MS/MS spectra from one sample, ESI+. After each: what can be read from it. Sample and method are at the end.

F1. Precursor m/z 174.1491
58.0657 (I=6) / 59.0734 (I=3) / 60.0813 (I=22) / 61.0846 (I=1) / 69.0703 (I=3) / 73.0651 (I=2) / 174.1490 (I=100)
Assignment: C9H20NO2+; most likely C9H19NO2 as [M+H]+. No structure assigned. Estimated probability 0.73. Elutes at 0.4 min.
Annotated peaks: 174.1490: C9H20NO2+ (precursor); 73.0651: C4H9O+; 69.0703: C5H9+; 60.0813: C3H10N+; 58.0657: C3H8N+
Chance of each structure for C9H19NO2 [M+H]+: 18% 3-methyl-2-(trimethylammonio)pentanoate, CCC(C)C(C(=O)[O-])[N+](C)(C)C; 11% [(1S)-1-carboxy-3-methylbutyl]-trimethylazanium, CC(C)CC(C(=O)[O-])[N+](C)(C)C; 71% other

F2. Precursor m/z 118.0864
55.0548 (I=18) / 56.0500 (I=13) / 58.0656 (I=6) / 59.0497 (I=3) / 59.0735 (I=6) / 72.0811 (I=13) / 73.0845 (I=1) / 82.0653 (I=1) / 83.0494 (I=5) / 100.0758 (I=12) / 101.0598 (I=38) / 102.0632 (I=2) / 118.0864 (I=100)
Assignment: Tentative: 5-aminopentanoate (C5H11NO2, [M+H]+), C(CCN)CC(=O)O, or a close isomer. The isomer 3-Amino-2,2-dimethylpropanoic acid (CC(C)(CN)C(=O)O) fits about as well. Elutes at 0.4 min.
Annotated peaks: 118.0864: C5H12NO2+ (precursor); 101.0598: C5H9O2+ (loss of NH3); 100.0758: C5H10NO+ (loss of H2O); 83.0494: C5H7O+ (loss of H2O + NH3); 82.0653: C5H8N+ (loss of 2 H2O); 72.0811: C4H10N+ (loss of CH2O2); 59.0497: C3H7O+ (loss of C2H5NO); 58.0656: C3H8N+ (loss of C2H4O2); 56.0500: C3H6N+ (loss of C2H6O2); 55.0548: C4H7+ (loss of CH5NO2)

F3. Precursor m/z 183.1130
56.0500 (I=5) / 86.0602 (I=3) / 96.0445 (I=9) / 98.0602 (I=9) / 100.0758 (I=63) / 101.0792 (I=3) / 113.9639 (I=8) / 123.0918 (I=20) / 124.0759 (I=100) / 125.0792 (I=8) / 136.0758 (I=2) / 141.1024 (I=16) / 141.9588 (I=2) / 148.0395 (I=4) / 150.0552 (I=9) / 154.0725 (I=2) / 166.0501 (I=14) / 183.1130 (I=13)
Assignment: Composition C9H15N2O2+; not identified further. Estimated probability 0.97. Elutes at 0.4 min.
Annotated peaks: 183.1130: C9H15N2O2+ (precursor); 141.1024: C7H13N2O+ (loss of C2H2O); 124.0759: C7H10NO+ (loss of C2H5NO); 123.0918: C7H11N2+ (loss of C2H4O2); 100.0758: C5H10NO+ (loss of C4H5NO); 98.0602: C5H8NO+ (loss of C4H7NO); 96.0445: C5H6NO+ (loss of C4H9NO); 56.0500: C3H6N+
Chance of each structure for C9H14N2O2 [M+H]+: 9% CC(=O)NCCCN1CC=CC1=O (in silico); 4% CC#CC(=O)NCCCNC(C)=O (in silico); 87% other

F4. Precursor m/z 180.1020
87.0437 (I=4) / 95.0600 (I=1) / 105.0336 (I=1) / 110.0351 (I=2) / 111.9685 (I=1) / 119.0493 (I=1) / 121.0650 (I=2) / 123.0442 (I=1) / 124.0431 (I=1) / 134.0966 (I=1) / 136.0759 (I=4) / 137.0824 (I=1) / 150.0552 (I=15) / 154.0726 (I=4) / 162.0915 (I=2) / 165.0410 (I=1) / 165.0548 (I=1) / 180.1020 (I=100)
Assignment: Composition C10H14NO2+; not identified further. Estimated probability 1.00. Elutes at 0.4 min.
Annotated peaks: 180.1020: C10H14NO2+ (precursor); 162.0915: C10H12NO+ (loss of H2O); 150.0552: C8H8NO2+ (loss of C2H6); 136.0759: C8H10NO+ (loss of C2H4O); 134.0966: C9H12N+ (loss of CH2O2); 123.0442: C7H7O2+ (loss of C3H7N); 121.0650: C8H9O+ (loss of C2H5NO); 119.0493: C8H7O+ (loss of C2H7NO); 105.0336: C7H5O+ (loss of C3H9NO); 87.0437: C4H7O2+ (loss of C6H7N)

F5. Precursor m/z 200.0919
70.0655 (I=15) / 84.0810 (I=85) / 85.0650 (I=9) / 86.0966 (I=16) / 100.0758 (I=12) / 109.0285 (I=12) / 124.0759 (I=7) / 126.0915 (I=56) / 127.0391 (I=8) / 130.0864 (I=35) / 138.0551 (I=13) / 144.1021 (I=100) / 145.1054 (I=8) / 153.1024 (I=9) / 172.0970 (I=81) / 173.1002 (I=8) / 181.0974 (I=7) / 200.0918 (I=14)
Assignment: Composition C9H14NO4+; not identified further. Estimated probability 0.99. Elutes at 0.4 min.
Annotated peaks: 200.0918: C9H14NO4+ (precursor); 172.0970: C8H14NO3+ (loss of CO); 144.1021: C7H14NO2+ (loss of C2O2); 138.0551: C7H8NO2+ (loss of C2H6O2); 130.0864: C6H12NO2+ (loss of C3H2O2); 127.0391: C6H7O3+ (loss of C3H7NO); 126.0915: C7H12NO+ (loss of C2H2O3); 124.0759: C7H10NO+ (loss of C2H4O3); 109.0285: C6H5O2+ (loss of C3H9NO2); 100.0758: C5H10NO+; 86.0966: C5H12N+; 85.0650: C5H9O+; 84.0810: C5H10N+; 70.0655: C4H8N+

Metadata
Species: Mus musculus
Mass spectrometer: Q Exactive
Material: feces
Method: C18 positive mode DDA Q Exactive
Project: Maternal Infant Mouse Antibiotics
Keywords: antibiotics, milk
